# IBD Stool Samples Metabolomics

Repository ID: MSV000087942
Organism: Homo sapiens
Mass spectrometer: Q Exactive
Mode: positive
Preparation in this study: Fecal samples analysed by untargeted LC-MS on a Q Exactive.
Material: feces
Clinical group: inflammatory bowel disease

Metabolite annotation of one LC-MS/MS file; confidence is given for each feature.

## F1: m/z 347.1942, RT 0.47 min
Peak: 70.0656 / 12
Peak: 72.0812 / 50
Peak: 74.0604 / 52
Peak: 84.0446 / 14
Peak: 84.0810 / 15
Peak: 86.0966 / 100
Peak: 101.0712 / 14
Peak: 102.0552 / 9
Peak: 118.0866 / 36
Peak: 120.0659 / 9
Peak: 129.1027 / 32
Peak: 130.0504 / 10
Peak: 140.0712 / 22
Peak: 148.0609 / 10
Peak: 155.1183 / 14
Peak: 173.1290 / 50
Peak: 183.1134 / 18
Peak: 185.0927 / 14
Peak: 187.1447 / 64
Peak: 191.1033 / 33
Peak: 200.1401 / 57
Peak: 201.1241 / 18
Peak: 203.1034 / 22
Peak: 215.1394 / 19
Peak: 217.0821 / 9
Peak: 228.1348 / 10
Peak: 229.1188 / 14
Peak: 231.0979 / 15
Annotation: C14H27N4O6+; most likely C14H26N4O6 as [M+H]+. No structure assigned.
Peak assignments: 70.0656 = C4H8N+; 72.0812 = C4H10N+; 74.0604 = C3H8NO+; 84.0446 = C4H6NO+; 84.0810 = C5H10N+; 86.0966 = C5H12N+; 101.0712 = C4H9N2O+; 102.0552 = C4H8NO2+; 118.0866 = C5H12NO2+; 120.0659 = C4H10NO3+; 129.1027 = C6H13N2O+; 130.0504 = C5H8NO3+; 140.0712 = C7H10NO2+; 148.0609 = C5H10NO4+ loss of C9H17N3O2; 155.1183 = C8H15N2O+ loss of C6H12N2O5; 173.1290 = C8H17N2O2+ loss of C6H10N2O4; 183.1134 = C9H15N2O2+ loss of C5H12N2O4; 185.0927 = C8H13N2O3+ loss of C6H14N2O3; 187.1447 = C9H19N2O2+ loss of C5H8N2O4; 191.1033 = C7H15N2O4+ loss of C7H12N2O2; 200.1401 = C9H18N3O2+ loss of C5H9NO4; 201.1241 = C9H17N2O3+ loss of C5H10N2O3; 203.1034 = C8H15N2O4+ loss of C6H12N2O2; 215.1394 = C10H19N2O3+ loss of C4H8N2O3; 217.0821 = C8H13N2O5+ loss of C6H14N2O; 228.1348 = C10H18N3O3+ loss of C4H9NO3; 229.1188 = C10H17N2O4+ loss of C4H10N2O2; 231.0979 = C9H15N2O5+ loss of C5H12N2O

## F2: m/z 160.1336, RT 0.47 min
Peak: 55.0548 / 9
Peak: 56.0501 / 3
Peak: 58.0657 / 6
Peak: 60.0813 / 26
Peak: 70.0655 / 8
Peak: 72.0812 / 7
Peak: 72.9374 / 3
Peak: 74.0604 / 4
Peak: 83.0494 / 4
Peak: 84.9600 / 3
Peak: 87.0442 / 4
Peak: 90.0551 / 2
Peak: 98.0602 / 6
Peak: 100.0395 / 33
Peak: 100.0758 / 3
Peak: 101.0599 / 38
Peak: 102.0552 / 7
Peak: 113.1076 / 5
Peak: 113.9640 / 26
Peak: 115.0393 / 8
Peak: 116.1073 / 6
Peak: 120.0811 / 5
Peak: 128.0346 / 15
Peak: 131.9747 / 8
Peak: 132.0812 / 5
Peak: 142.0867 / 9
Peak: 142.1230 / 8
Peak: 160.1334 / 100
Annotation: Composition C8H18NO2+; not identified further.
Peak assignments: 55.0548 = C4H7+ loss of C4H11NO2; 56.0501 = C3H6N+ loss of C5H12O2; 58.0657 = C3H8N+ loss of C5H10O2; 60.0813 = C3H10N+ loss of C5H8O2; 70.0655 = C4H8N+ loss of C4H10O2; 72.0812 = C4H10N+ loss of C4H8O2; 74.0604 = C3H8NO+ loss of C5H10O; 83.0494 = C5H7O+ loss of C3H11NO; 87.0442 = C4H7O2+ loss of C4H11N; 90.0551 = C3H8NO2+ loss of C5H10; 98.0602 = C5H8NO+ loss of C3H10O; 100.0758 = C5H10NO+ loss of C3H8O; 101.0599 = C5H9O2+ loss of C3H9N; 102.0552 = C4H8NO2+ loss of C4H10; 116.1073 = C6H14NO+ loss of C2H4O; 142.1230 = C8H16NO+ loss of H2O; 160.1334 = C8H18NO2+ precursor

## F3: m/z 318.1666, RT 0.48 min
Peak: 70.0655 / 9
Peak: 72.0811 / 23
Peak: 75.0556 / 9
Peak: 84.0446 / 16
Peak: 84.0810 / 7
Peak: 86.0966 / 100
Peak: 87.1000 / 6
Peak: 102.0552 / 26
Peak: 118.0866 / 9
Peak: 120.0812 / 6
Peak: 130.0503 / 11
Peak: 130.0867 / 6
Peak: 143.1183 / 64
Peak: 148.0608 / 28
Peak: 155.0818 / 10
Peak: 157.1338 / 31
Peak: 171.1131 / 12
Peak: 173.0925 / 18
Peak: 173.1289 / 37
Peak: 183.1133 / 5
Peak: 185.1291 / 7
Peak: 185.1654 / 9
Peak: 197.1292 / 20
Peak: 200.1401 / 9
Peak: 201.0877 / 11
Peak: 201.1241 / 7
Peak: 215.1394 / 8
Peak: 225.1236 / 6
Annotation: C13H24N3O6+; most likely C13H23N3O6 as [M+H]+. No structure assigned. Likely class: Polypeptides.
Peak assignments: 70.0655 = C4H8N+; 72.0811 = C4H10N+; 75.0556 = C2H7N2O+; 84.0446 = C4H6NO+; 84.0810 = C5H10N+; 86.0966 = C5H12N+; 102.0552 = C4H8NO2+; 118.0866 = C5H12NO2+; 120.0812 = C8H10N+ loss of C5H14N2O6; 130.0503 = C5H8NO3+ loss of C8H16N2O3; 130.0867 = C6H12NO2+ loss of C7H12N2O4; 143.1183 = C7H15N2O+ loss of C6H9NO5; 148.0608 = C5H10NO4+ loss of C8H14N2O2; 155.0818 = C7H11N2O2+ loss of C6H13NO4; 157.1338 = C8H17N2O+ loss of C5H7NO5; 171.1131 = C8H15N2O2+ loss of C5H9NO4; 173.0925 = C7H13N2O3+ loss of C6H11NO3; 173.1289 = C8H17N2O2+ loss of C5H7NO4; 183.1133 = C9H15N2O2+ loss of C4H9NO4; 185.1291 = C9H17N2O2+ loss of C4H7NO4; 185.1654 = C10H21N2O+ loss of C3H3NO5; 197.1292 = C10H17N2O2+ loss of C3H7NO4; 200.1401 = C9H18N3O2+ loss of C4H6O4; 201.0877 = C8H13N2O4+ loss of C5H11NO2; 201.1241 = C9H17N2O3+ loss of C4H7NO3; 215.1394 = C10H19N2O3+ loss of C3H5NO3; 225.1236 = C11H17N2O3+ loss of C2H7NO3

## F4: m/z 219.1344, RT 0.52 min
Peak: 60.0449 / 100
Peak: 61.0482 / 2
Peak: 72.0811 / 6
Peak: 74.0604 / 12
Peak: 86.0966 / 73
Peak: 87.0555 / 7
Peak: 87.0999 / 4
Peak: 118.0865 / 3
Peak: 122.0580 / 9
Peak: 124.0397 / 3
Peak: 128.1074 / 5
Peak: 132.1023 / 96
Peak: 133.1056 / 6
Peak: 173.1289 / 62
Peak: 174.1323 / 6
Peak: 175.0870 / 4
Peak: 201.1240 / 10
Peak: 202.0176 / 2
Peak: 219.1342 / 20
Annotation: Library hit: Serylleucine; C9H18N2O4; [M+H]+; CC(C)CC(NC(=O)C(N)CO)C(=O)O. The spectrum does not separate it from Ser-Ile (CCC(C)C(NC(=O)C(N)CO)C(=O)O).
Peak assignments: 60.0449 = C2H6NO+ loss of C7H13NO3; 72.0811 = C4H10N+ loss of C5H9NO4; 74.0604 = C3H8NO+ loss of C6H11NO3; 86.0966 = C5H12N+ loss of C4H7NO4; 87.0555 = C3H7N2O+ loss of C6H12O3; 128.1074 = C7H14NO+ loss of C2H5NO3; 132.1023 = C6H14NO2+ loss of C3H5NO2; 173.1289 = C8H17N2O2+ loss of CH2O2; 201.1240 = C9H17N2O3+ loss of H2O; 219.1342 = C9H19N2O4+ precursor

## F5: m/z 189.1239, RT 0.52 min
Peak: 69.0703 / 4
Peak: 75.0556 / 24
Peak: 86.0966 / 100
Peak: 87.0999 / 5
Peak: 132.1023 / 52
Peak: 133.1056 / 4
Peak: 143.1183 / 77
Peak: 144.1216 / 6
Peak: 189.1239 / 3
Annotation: C8H17N2O3+; most likely C8H16N2O3 as [M+H]+. No structure assigned.
Candidates for C8H16N2O3 [M+H]+, with the chance of each: Gly-Ile, CCC(C)C(NC(=O)CN)C(=O)O, p=15%; Gly-Leu, CC(C)CC(NC(=O)CN)C(=O)O, p=12%; not listed, p=73%
Peak assignments: 75.0556 = C2H7N2O+ loss of C6H10O2; 86.0966 = C5H12N+ loss of C3H5NO3; 132.1023 = C6H14NO2+ loss of C2H3NO; 143.1183 = C7H15N2O+ loss of CH2O2; 189.1239 = C8H17N2O3+ precursor

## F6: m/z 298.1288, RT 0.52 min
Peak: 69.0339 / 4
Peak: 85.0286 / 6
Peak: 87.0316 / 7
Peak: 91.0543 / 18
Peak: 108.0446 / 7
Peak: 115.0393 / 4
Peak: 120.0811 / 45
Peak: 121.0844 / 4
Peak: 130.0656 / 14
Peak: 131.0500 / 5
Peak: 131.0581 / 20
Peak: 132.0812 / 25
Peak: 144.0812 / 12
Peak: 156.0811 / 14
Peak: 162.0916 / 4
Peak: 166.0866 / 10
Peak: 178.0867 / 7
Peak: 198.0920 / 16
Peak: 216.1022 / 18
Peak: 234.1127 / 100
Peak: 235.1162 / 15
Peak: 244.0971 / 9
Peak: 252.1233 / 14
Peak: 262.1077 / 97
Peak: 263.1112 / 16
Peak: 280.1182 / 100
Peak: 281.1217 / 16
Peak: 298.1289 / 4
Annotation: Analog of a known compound (O=CC(NC(Cc1ccccc1)C(=O)O)C(O)C(O)C(O)CO); mass difference -30.0106, -CH2O. Ion C14H20NO6+, neutral C14H19NO6. The formula is firmer than the structure.
Peak assignments: 69.0339 = C4H5O+; 85.0286 = C4H5O2+; 91.0543 = C7H7+; 120.0811 = C8H10N+ loss of C6H10O6; 130.0656 = C9H8N+ loss of C5H12O6; 131.0500 = C9H7O+ loss of C5H13NO5; 132.0812 = C9H10N+ loss of C5H10O6; 144.0812 = C10H10N+ loss of C4H10O6; 156.0811 = C11H10N+ loss of C3H10O6; 162.0916 = C10H12NO+ loss of C4H8O5; 166.0866 = C9H12NO2+ loss of C5H8O4; 178.0867 = C10H12NO2+ loss of C4H8O4; 198.0920 = C13H12NO+ loss of CH8O5; 216.1022 = C13H14NO2+ loss of CH6O4; 234.1127 = C13H16NO3+ loss of CH2O2 + H2O; 244.0971 = C14H14NO3+ loss of 3 H2O; 252.1233 = C13H18NO4+ loss of CH2O2; 262.1077 = C14H16NO4+ loss of 2 H2O; 280.1182 = C14H18NO5+ loss of H2O; 298.1289 = C14H20NO6+ precursor

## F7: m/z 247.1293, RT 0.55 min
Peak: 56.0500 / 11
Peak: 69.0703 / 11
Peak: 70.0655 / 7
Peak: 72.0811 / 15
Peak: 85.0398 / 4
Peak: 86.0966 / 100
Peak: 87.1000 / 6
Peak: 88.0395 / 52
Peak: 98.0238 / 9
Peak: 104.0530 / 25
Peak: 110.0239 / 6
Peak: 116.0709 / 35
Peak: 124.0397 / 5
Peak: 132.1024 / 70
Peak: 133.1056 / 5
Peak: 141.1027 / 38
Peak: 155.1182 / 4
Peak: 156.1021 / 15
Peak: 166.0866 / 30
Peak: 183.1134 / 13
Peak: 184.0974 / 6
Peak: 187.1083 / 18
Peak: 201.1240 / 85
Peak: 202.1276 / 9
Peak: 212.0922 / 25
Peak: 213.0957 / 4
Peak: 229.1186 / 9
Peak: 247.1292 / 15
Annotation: Neutral formula C10H18N2O5 ([M+H]+); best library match aspartylleucine, SMILES CC(C)CC(NC(=O)C(N)CC(=O)O)C(=O)O. Stereochemistry is not determined.
Peak assignments: 56.0500 = C3H6N+ loss of C7H13NO5; 69.0703 = C5H9+ loss of C5H10N2O5; 70.0655 = C4H8N+ loss of C6H11NO5; 72.0811 = C4H10N+ loss of C6H9NO5; 85.0398 = C3H5N2O+ loss of C7H14O4; 86.0966 = C5H12N+ loss of C5H7NO5; 88.0395 = C3H6NO2+ loss of C7H13NO3; 98.0238 = C4H4NO2+ loss of C6H15NO3; 110.0239 = C5H4NO2+ loss of C5H15NO3; 116.0709 = C5H10NO2+ loss of C5H9NO3; 124.0397 = C6H6NO2+ loss of C4H13NO3; 132.1024 = C6H14NO2+ loss of C4H5NO3; 141.1027 = C7H13N2O+ loss of C3H6O4; 155.1182 = C8H15N2O+ loss of C2H4O4; 156.1021 = C8H14NO2+ loss of C2H5NO3; 166.0866 = C9H12NO2+ loss of CH7NO3; 183.1134 = C9H15N2O2+ loss of CH2O2 + H2O; 184.0974 = C9H14NO3+ loss of CH5NO2; 187.1083 = C8H15N2O3+ loss of C2H4O2; 201.1240 = C9H17N2O3+ loss of CH2O2; 212.0922 = C10H14NO4+ loss of H2O + NH3; 229.1186 = C10H17N2O4+ loss of H2O; 247.1292 = C10H19N2O5+ precursor

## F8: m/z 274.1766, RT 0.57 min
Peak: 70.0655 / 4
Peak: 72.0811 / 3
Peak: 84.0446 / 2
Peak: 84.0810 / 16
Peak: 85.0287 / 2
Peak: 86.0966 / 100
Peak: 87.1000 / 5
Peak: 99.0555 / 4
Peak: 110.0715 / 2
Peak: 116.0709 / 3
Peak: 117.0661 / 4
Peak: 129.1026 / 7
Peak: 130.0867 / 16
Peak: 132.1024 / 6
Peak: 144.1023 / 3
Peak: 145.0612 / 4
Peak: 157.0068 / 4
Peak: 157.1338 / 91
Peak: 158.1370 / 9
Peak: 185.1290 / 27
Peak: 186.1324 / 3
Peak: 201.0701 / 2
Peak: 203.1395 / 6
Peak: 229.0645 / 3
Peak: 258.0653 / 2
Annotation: C12H24N3O4+; most likely C12H23N3O4 as [M+H]+. No structure assigned. Likely class: Polypeptides.
Candidates for C12H23N3O4 [M+H]+, with the chance of each: Ile-Ala-Ala, CCC(C)C(N)C(=O)NC(C)C(=O)NC(C)C(=O)O, p=15%; Leu-Ala-Ala, CC(C)CC(N)C(=O)NC(C)C(=O)NC(C)C(=O)O, p=11%; not listed, p=74%
Peak assignments: 70.0655 = C4H8N+; 84.0810 = C5H10N+ loss of C7H14N2O4; 86.0966 = C5H12N+ loss of C7H12N2O4; 99.0555 = C4H7N2O+ loss of C8H17NO3; 129.1026 = C6H13N2O+ loss of C6H11NO3; 130.0867 = C6H12NO2+ loss of C6H12N2O2; 132.1024 = C6H14NO2+ loss of C6H10N2O2; 145.0612 = C5H9N2O3+ loss of C7H15NO; 157.1338 = C8H17N2O+ loss of C4H7NO3; 185.1290 = C9H17N2O2+ loss of C3H7NO2; 203.1395 = C9H19N2O3+ loss of C3H5NO

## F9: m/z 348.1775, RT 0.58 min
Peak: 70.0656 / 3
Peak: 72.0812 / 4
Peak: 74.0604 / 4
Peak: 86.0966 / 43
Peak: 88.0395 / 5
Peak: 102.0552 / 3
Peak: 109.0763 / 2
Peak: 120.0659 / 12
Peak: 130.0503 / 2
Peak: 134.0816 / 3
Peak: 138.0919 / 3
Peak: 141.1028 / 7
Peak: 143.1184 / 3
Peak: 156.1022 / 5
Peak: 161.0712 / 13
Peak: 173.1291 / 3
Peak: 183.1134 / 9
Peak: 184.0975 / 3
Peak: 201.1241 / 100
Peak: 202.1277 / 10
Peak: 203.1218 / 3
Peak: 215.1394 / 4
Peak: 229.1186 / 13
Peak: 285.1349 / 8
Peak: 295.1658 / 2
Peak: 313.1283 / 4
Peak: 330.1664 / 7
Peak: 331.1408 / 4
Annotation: C14H26N3O7+; most likely C14H25N3O7 as [M+H]+. No structure assigned. Likely class: Polypeptides.
Peak assignments: 72.0812 = C4H10N+; 74.0604 = C3H8NO+; 86.0966 = C5H12N+; 88.0395 = C3H6NO2+; 120.0659 = C4H10NO3+; 141.1028 = C7H13N2O+; 156.1022 = C8H14NO2+ loss of C6H12N2O5; 161.0712 = C9H9N2O+ loss of C5H17NO6; 183.1134 = C9H15N2O2+ loss of C5H11NO5; 201.1241 = C9H17N2O3+ loss of C5H9NO4; 215.1394 = C10H19N2O3+ loss of C4H7NO4; 229.1186 = C10H17N2O4+ loss of C4H9NO3; 330.1664 = C14H24N3O6+ loss of H2O

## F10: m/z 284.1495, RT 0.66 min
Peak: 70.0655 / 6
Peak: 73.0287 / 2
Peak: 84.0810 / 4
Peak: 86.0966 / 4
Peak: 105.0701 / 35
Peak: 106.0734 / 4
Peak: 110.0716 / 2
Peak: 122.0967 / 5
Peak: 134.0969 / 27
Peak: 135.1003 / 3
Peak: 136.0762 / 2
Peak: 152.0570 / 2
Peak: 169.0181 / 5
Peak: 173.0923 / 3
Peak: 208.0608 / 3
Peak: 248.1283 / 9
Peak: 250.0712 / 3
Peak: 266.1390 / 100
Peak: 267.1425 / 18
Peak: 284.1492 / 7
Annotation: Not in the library, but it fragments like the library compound (OCC(O)C(O)C(O)C(CO)NCCc1ccccc1) offset by -2.0157 = -H2. Likely C14H21NO5, observed as [M+H]+. The link is tentative.
Peak assignments: 105.0701 = C8H9+ loss of C6H13NO5; 122.0967 = C8H12N+ loss of C6H10O5; 134.0969 = C9H12N+ loss of C5H10O5; 248.1283 = C14H18NO3+ loss of 2 H2O; 266.1390 = C14H20NO4+ loss of H2O; 284.1492 = C14H22NO5+ precursor

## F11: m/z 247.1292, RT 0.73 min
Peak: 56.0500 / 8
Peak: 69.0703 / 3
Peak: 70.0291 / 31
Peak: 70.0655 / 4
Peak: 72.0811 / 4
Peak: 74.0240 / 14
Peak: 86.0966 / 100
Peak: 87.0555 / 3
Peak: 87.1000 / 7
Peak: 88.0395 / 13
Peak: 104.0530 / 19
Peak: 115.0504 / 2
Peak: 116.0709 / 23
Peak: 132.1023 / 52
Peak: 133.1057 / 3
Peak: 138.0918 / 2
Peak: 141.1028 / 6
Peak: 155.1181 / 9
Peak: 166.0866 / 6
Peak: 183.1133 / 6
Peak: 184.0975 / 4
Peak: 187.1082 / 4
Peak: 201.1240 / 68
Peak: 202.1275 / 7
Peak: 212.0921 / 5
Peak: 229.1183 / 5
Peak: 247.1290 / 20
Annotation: C10H19N2O5+; most likely C10H18N2O5 as [M+H]+. No structure assigned.
Candidates for C10H18N2O5 [M+H]+, with the chance of each: beta-Aspartylleucine, CC(C)CC(NC(=O)CC(N)C(=O)O)C(=O)O, p=43%; Asp-Ile, CCC(C)C(NC(=O)C(N)CC(=O)O)C(=O)O, p=3%; not listed, p=54%
Peak assignments: 56.0500 = C3H6N+ loss of C7H13NO5; 70.0291 = C3H4NO+ loss of C7H15NO4; 70.0655 = C4H8N+ loss of C6H11NO5; 72.0811 = C4H10N+ loss of C6H9NO5; 74.0240 = C2H4NO2+ loss of C8H15NO3; 86.0966 = C5H12N+ loss of C5H7NO5; 88.0395 = C3H6NO2+ loss of C7H13NO3; 116.0709 = C5H10NO2+ loss of C5H9NO3; 132.1023 = C6H14NO2+ loss of C4H5NO3; 141.1028 = C7H13N2O+ loss of C3H6O4; 155.1181 = C8H15N2O+ loss of C2H4O4; 166.0866 = C9H12NO2+ loss of CH7NO3; 183.1133 = C9H15N2O2+ loss of CH2O2 + H2O; 187.1082 = C8H15N2O3+ loss of C2H4O2; 201.1240 = C9H17N2O3+ loss of CH2O2; 212.0921 = C10H14NO4+ loss of H2O + NH3; 229.1183 = C10H17N2O4+ loss of H2O; 247.1290 = C10H19N2O5+ precursor

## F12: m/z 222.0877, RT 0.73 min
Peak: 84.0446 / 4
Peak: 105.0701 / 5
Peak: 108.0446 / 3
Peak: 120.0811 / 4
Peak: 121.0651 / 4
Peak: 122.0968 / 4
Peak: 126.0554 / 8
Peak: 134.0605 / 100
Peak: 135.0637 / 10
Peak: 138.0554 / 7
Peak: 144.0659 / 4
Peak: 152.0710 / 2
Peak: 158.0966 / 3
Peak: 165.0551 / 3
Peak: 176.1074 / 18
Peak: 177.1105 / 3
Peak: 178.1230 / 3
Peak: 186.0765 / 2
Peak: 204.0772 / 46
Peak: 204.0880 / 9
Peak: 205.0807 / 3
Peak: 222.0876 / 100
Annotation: Best ion formula, uncertain: C10H12N3O3+.
Candidates for C10H11N3O3 [M+H]+, with the chance of each: phorbatopsin B, NC1=NC(=O)C(C(O)c2ccc(O)cc2)N1, p=10%; not listed, p=90%
Peak assignments: 105.0701 = C8H9+ loss of C2H3N3O3; 120.0811 = C8H10N+ loss of C2H2N2O3; 126.0554 = C6H8NO2+ loss of C4H4N2O; 134.0605 = C8H8NO+ loss of C2H4N2O2; 138.0554 = C7H8NO2+ loss of C3H4N2O; 204.0772 = C10H10N3O2+ loss of H2O; 222.0876 = C10H12N3O3+ precursor

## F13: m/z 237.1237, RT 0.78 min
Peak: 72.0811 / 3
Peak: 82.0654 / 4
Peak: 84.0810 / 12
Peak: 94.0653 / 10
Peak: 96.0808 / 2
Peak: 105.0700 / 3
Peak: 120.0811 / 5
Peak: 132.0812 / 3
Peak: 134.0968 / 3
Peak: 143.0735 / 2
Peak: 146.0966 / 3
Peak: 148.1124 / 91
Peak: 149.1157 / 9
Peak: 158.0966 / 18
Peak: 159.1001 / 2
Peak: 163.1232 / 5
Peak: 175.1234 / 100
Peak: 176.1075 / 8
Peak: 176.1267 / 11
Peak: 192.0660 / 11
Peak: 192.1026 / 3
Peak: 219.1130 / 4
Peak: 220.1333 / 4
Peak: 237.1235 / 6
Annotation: Composition C12H17N2O3+; not identified further.
Candidates for C12H18N2O4 [M+H-H2O]+, with the chance of each: pyrraline, NC(CCCCn1c(C=O)ccc1CO)C(=O)O, p=25%; not listed, p=75%
Peak assignments: 82.0654 = C5H8N+ loss of C7H9NO3; 84.0810 = C5H10N+ loss of C7H7NO3; 94.0653 = C6H8N+ loss of C6H9NO3; 120.0811 = C8H10N+ loss of C4H7NO3; 148.1124 = C10H14N+ loss of C2H3NO3; 158.0966 = C11H12N+ loss of CH5NO3; 163.1232 = C10H15N2+ loss of C2H2O3; 175.1234 = C11H15N2+ loss of CH2O3; 176.1075 = C11H14NO+ loss of CH3NO2; 192.0660 = C10H10NO3+ loss of C2H7N; 219.1130 = C12H15N2O2+ loss of H2O; 237.1235 = C12H17N2O3+ precursor

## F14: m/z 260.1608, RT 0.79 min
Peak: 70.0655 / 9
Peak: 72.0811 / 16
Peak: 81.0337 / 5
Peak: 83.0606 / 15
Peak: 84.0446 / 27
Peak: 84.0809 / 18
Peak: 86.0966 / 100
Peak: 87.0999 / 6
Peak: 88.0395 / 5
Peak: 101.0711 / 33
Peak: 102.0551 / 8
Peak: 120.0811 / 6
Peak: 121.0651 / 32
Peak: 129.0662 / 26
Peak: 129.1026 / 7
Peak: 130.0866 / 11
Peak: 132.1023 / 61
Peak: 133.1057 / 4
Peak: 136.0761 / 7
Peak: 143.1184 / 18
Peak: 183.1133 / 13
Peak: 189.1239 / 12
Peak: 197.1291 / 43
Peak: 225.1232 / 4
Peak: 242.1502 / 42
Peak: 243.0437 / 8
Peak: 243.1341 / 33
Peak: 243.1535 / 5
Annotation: C11H22N3O4+; most likely C11H21N3O4 as [M+H]+. No structure assigned. Likely class: Carboxylic acids and derivatives.
Peak assignments: 70.0655 = C4H8N+ loss of C7H14N2O4; 72.0811 = C4H10N+ loss of C7H12N2O4; 81.0337 = C5H5O+ loss of C6H17N3O3; 83.0606 = C4H7N2+ loss of C7H15NO4; 84.0446 = C4H6NO+ loss of C7H16N2O3; 84.0809 = C5H10N+ loss of C6H12N2O4; 86.0966 = C5H12N+ loss of C6H10N2O4; 88.0395 = C3H6NO2+ loss of C8H16N2O2; 101.0711 = C4H9N2O+ loss of C7H13NO3; 102.0551 = C4H8NO2+ loss of C7H14N2O2; 120.0811 = C8H10N+ loss of C3H12N2O4; 121.0651 = C8H9O+ loss of C3H13N3O3; 129.0662 = C5H9N2O2+ loss of C6H13NO2; 129.1026 = C6H13N2O+ loss of C5H9NO3; 130.0866 = C6H12NO2+ loss of C5H10N2O2; 132.1023 = C6H14NO2+ loss of C5H8N2O2; 136.0761 = C8H10NO+ loss of C3H12N2O3; 143.1184 = C7H15N2O+ loss of C4H7NO3; 183.1133 = C9H15N2O2+ loss of C2H7NO2; 189.1239 = C8H17N2O3+ loss of C3H5NO; 197.1291 = C10H17N2O2+ loss of CH5NO2; 225.1232 = C11H17N2O3+ loss of H2O + NH3; 242.1502 = C11H20N3O3+ loss of H2O; 243.1341 = C11H19N2O4+ loss of NH3

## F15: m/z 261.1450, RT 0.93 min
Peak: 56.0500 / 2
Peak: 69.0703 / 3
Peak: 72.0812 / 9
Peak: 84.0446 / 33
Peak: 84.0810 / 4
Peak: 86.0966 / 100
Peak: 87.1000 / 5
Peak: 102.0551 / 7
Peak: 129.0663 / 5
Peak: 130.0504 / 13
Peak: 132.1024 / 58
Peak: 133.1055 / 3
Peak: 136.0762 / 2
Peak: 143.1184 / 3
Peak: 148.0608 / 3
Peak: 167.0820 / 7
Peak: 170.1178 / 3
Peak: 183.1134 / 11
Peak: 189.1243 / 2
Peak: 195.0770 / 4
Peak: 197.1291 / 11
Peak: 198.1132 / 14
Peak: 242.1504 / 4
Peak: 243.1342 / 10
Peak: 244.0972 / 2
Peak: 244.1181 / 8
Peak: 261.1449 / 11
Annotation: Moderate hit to gamma-Glutamylleucine, CC(C)CC(N=C(O)CCC(N)C(=O)O)C(=O)O; C11H20N2O5 as [M+H]+. The formula is firmer than the structure. Compound class: Organic acids and derivatives > Carboxylic acids and derivatives.
Peak assignments: 56.0500 = C3H6N+; 84.0446 = C4H6NO+ loss of C7H15NO4; 86.0966 = C5H12N+ loss of C6H9NO5; 102.0551 = C4H8NO2+ loss of C7H13NO3; 130.0504 = C5H8NO3+ loss of C6H13NO2; 132.1024 = C6H14NO2+ loss of C5H7NO3; 170.1178 = C9H16NO2+ loss of C2H5NO3; 198.1132 = C10H16NO3+ loss of CH5NO2; 243.1342 = C11H19N2O4+ loss of H2O; 244.1181 = C11H18NO5+ loss of NH3; 261.1449 = C11H21N2O5+ precursor

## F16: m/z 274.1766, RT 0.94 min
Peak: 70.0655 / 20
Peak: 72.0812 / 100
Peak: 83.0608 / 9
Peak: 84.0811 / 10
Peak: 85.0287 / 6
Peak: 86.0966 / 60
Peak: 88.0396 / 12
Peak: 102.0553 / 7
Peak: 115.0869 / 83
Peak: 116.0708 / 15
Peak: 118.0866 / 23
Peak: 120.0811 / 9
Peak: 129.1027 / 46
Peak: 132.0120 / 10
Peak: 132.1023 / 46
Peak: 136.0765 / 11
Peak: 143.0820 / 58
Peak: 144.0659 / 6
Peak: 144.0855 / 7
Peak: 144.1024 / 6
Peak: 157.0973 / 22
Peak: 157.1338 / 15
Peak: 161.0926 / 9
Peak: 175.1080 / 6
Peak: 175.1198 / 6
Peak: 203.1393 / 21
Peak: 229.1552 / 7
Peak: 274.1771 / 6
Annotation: C12H24N3O4+; most likely C12H23N3O4 as [M+H]+. No structure assigned.
Peak assignments: 70.0655 = C4H8N+; 72.0812 = C4H10N+; 83.0608 = C4H7N2+ loss of C8H17NO4; 84.0811 = C5H10N+ loss of C7H14N2O4; 85.0287 = C4H5O2+ loss of C8H19N3O2; 86.0966 = C5H12N+ loss of C7H12N2O4; 88.0396 = C3H6NO2+ loss of C9H18N2O2; 102.0553 = C4H8NO2+ loss of C8H16N2O2; 115.0869 = C5H11N2O+ loss of C7H13NO3; 116.0708 = C5H10NO2+ loss of C7H14N2O2; 118.0866 = C5H12NO2+ loss of C7H12N2O2; 120.0811 = C8H10N+ loss of C4H14N2O4; 129.1027 = C6H13N2O+ loss of C6H11NO3; 132.1023 = C6H14NO2+ loss of C6H10N2O2; 136.0765 = C8H10NO+ loss of C4H14N2O3; 143.0820 = C6H11N2O2+ loss of C6H13NO2; 144.0659 = C6H10NO3+ loss of C6H14N2O; 144.1024 = C7H14NO2+ loss of C5H10N2O2; 157.0973 = C7H13N2O2+ loss of C5H11NO2; 157.1338 = C8H17N2O+ loss of C4H7NO3; 161.0926 = C6H13N2O3+ loss of C6H11NO; 175.1080 = C7H15N2O3+ loss of C5H9NO; 203.1393 = C9H19N2O3+ loss of C3H5NO; 229.1552 = C11H21N2O3+ loss of CH3NO; 274.1771 = C12H24N3O4+ precursor

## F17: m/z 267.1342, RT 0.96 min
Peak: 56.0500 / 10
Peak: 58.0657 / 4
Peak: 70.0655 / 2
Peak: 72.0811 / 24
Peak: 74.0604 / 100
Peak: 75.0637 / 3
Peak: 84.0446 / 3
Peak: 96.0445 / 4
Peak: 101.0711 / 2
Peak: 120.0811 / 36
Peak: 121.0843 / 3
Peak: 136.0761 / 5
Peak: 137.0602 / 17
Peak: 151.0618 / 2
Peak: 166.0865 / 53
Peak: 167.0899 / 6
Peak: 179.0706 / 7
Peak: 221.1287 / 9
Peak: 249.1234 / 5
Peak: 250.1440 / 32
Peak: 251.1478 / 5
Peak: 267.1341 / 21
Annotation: C13H18N2O4, seen as [M+H]+. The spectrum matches H-Thr-Phe-OH, CC(O)C(N)C(=O)NC(Cc1ccccc1)C(=O)O (MSI level 2). Stereochemistry is not determined.
Peak assignments: 56.0500 = C3H6N+; 58.0657 = C3H8N+; 70.0655 = C4H8N+ loss of C9H11NO4; 72.0811 = C4H10N+ loss of C9H9NO4; 74.0604 = C3H8NO+ loss of C10H11NO3; 84.0446 = C4H6NO+ loss of C9H13NO3; 101.0711 = C4H9N2O+ loss of C9H10O3; 120.0811 = C8H10N+ phenylalanine immonium; 136.0761 = C8H10NO+ loss of C5H9NO3; 137.0602 = C8H9O2+ loss of C5H10N2O2; 166.0865 = C9H12NO2+ from *NC(Cc1ccccc1)C(=O)O; 221.1287 = C12H17N2O2+ loss of CH2O2; 249.1234 = C13H17N2O3+ loss of H2O; 267.1341 = C13H19N2O4+ precursor

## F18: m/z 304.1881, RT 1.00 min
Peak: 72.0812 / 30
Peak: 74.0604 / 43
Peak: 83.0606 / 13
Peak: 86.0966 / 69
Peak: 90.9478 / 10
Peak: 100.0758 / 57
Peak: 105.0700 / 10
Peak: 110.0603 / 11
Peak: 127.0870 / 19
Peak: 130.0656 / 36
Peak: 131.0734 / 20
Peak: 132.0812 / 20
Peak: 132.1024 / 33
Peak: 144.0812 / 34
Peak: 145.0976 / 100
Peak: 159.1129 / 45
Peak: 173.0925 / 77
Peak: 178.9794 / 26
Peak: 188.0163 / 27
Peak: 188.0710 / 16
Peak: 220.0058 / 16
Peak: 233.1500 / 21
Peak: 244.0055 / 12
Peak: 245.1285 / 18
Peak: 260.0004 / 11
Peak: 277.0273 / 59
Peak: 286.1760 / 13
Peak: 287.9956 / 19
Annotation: C13H26N3O5+; most likely C13H25N3O5 as [M+H]+. No structure assigned.
Candidates for C13H25N3O5 [M+H]+, with the chance of each: Thr-Ala-Ile, CCC(C)C(NC(=O)C(C)NC(=O)C(N)C(C)O)C(=O)O, p=8%; Thr-Ala-Leu, CC(C)CC(NC(=O)C(C)NC(=O)C(N)C(C)O)C(=O)O, p=5%; Ala-Thr-Ile, CCC(C)C(NC(=O)C(NC(=O)C(C)N)C(C)O)C(=O)O, p=3%; not listed, p=84%
Peak assignments: 72.0812 = C4H10N+; 74.0604 = C3H8NO+; 83.0606 = C4H7N2+; 86.0966 = C5H12N+; 100.0758 = C5H10NO+; 105.0700 = C8H9+ loss of C5H17N3O5; 110.0603 = C6H8NO+ loss of C7H18N2O4; 127.0870 = C6H11N2O+ loss of C7H15NO4; 130.0656 = C9H8N+ loss of C4H18N2O5; 131.0734 = C9H9N+•; 132.0812 = C9H10N+ loss of C4H16N2O5; 132.1024 = C6H14NO2+ loss of C7H12N2O3; 144.0812 = C10H10N+ loss of C3H16N2O5; 145.0976 = C6H13N2O2+ loss of C7H13NO3; 159.1129 = C7H15N2O2+ loss of C6H11NO3; 173.0925 = C7H13N2O3+ loss of C6H13NO2; 233.1500 = C10H21N2O4+ loss of C3H5NO; 286.1760 = C13H24N3O4+ loss of H2O

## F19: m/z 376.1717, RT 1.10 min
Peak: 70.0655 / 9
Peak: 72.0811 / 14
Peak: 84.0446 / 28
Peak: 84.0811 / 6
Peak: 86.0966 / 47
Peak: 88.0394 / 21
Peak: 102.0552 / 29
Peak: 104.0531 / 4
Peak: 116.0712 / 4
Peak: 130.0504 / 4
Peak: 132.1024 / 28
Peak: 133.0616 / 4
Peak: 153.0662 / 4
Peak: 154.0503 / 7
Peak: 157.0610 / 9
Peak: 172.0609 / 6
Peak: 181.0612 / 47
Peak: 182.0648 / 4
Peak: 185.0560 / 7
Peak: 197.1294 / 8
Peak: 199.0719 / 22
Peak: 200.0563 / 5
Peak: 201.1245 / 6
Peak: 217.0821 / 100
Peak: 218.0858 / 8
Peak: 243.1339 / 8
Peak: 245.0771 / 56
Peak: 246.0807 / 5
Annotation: C15H26N3O8+; most likely C15H25N3O8 as [M+H]+. No structure assigned. Likely class: Polypeptides.
Candidates for C15H25N3O8 [M+H]+, with the chance of each: Asp-Glu-Leu, CC(C)CC(NC(=O)C(CCC(=O)O)NC(=O)C(N)CC(=O)O)C(=O)O, p=10%; Asp-Glu-Ile, CCC(C)C(NC(=O)C(CCC(=O)O)NC(=O)C(N)CC(=O)O)C(=O)O, p=7%; Glu-Asp-Ile, CCC(C)C(NC(=O)C(CC(=O)O)NC(=O)C(N)CCC(=O)O)C(=O)O, p=4%; not listed, p=79%
Peak assignments: 70.0655 = C4H8N+; 72.0811 = C4H10N+; 84.0446 = C4H6NO+; 84.0811 = C5H10N+; 86.0966 = C5H12N+; 88.0394 = C3H6NO2+; 102.0552 = C4H8NO2+; 132.1024 = C6H14NO2+; 154.0503 = C7H8NO3+; 157.0610 = C6H9N2O3+; 172.0609 = C7H10NO4+; 181.0612 = C8H9N2O3+ loss of C7H17NO5; 185.0560 = C7H9N2O4+ loss of C8H17NO4; 197.1294 = C10H17N2O2+ loss of C5H9NO6; 199.0719 = C8H11N2O4+ loss of C7H15NO4; 200.0563 = C8H10NO5+ loss of C7H16N2O3; 201.1245 = C9H17N2O3+ loss of C6H9NO5; 217.0821 = C8H13N2O5+ loss of C7H13NO3; 243.1339 = C11H19N2O4+ loss of C4H7NO4; 245.0771 = C9H13N2O6+ loss of C6H13NO2

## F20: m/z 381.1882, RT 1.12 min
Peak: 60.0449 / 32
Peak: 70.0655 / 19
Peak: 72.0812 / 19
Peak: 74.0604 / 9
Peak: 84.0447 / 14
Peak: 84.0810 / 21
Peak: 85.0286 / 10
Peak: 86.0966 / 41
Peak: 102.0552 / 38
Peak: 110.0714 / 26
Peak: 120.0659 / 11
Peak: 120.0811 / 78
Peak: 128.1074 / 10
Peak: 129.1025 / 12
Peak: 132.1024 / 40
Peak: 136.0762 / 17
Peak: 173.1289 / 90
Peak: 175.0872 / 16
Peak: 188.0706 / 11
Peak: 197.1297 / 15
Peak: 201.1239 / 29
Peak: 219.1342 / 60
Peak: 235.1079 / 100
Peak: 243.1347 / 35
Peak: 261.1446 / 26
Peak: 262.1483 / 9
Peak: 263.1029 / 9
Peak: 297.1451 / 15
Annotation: C15H29N2O9+; most likely C15H28N2O9 as [M+H]+. No structure assigned. Likely class: Carboxylic acids and derivatives.
Peak assignments: 60.0449 = C2H6NO+; 70.0655 = C4H8N+; 72.0812 = C4H10N+; 74.0604 = C3H8NO+; 84.0447 = C4H6NO+; 84.0810 = C5H10N+; 85.0286 = C4H5O2+; 86.0966 = C5H12N+; 102.0552 = C4H8NO2+; 120.0659 = C4H10NO3+; 120.0811 = C8H10N+; 128.1074 = C7H14NO+; 129.1025 = C6H13N2O+; 132.1024 = C6H14NO2+; 136.0762 = C8H10NO+; 173.1289 = C8H17N2O2+; 175.0872 = C10H11N2O+; 188.0706 = C11H10NO2+ loss of C4H19NO7; 197.1297 = C10H17N2O2+ loss of C5H12O7; 201.1239 = C9H17N2O3+ loss of C6H12O6; 219.1342 = C9H19N2O4+ loss of C6H10O5; 235.1079 = C12H15N2O3+ loss of C3H14O6; 243.1347 = C11H19N2O4+ loss of C4H10O5; 261.1446 = C11H21N2O5+ loss of C4H8O4; 263.1029 = C13H15N2O4+ loss of C2H14O5; 297.1451 = C14H21N2O5+ loss of CH8O4

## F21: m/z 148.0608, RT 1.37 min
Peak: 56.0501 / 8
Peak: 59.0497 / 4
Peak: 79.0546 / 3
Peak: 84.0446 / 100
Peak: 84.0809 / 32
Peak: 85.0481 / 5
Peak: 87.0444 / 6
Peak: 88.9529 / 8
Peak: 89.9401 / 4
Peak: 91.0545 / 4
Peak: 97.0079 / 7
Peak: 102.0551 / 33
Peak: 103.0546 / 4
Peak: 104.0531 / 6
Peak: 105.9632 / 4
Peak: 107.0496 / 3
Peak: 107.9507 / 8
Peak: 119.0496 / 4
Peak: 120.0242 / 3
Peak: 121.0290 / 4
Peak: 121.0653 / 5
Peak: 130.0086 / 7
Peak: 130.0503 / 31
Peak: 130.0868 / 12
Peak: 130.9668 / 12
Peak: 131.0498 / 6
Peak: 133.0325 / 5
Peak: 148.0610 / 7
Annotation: glutamic acid, NC(CCC(=O)O)C(=O)O; C5H9NO4, [M+H]+. No standard was run. Likely class: Carboxylic acids and derivatives.
Candidates for C5H9NO4 [M+H]+, with the chance of each: glutamic acid, NC(CCC(=O)O)C(=O)O, p=95%; not listed, p=5%
Peak assignments: 56.0501 = C3H6N+ loss of C2H4O4; 84.0446 = C4H6NO+ loss of CH2O2 + H2O; 87.0444 = C4H7O2+ loss of CH3NO2; 102.0551 = C4H8NO2+ loss of CH2O2; 130.0503 = C5H8NO3+ loss of H2O; 148.0610 = C5H10NO4+ precursor

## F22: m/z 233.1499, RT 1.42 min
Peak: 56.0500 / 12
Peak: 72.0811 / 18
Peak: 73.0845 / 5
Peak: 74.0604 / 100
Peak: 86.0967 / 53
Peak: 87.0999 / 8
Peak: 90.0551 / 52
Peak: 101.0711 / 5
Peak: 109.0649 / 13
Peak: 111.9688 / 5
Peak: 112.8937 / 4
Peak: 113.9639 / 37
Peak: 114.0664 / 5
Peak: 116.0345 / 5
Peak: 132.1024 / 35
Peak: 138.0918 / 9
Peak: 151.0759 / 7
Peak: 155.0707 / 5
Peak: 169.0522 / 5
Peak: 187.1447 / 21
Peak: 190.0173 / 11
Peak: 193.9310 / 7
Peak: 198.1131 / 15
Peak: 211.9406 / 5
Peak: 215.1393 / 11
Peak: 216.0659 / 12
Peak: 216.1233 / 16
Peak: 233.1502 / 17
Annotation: Tentative: Thr-Ile (C10H20N2O4, [M+H]+), CCC(C)C(NC(=O)C(N)C(C)O)C(=O)O, or a close isomer. Could also be Threonylleucine (CC(C)CC(NC(=O)C(N)C(C)O)C(=O)O).
Peak assignments: 56.0500 = C3H6N+ loss of C7H15NO4; 72.0811 = C4H10N+ loss of C6H11NO4; 74.0604 = C3H8NO+ loss of C7H13NO3; 86.0967 = C5H12N+ loss of C5H9NO4; 90.0551 = C3H8NO2+ loss of C7H13NO2; 101.0711 = C4H9N2O+ loss of C6H12O3; 132.1024 = C6H14NO2+ loss of C4H7NO2; 151.0759 = C9H11O2+ loss of CH10N2O2; 155.0707 = C8H11O3+ loss of C2H10N2O; 187.1447 = C9H19N2O2+ loss of CH2O2; 198.1131 = C10H16NO3+ loss of H2O + NH3; 215.1393 = C10H19N2O3+ loss of H2O; 233.1502 = C10H21N2O4+ precursor
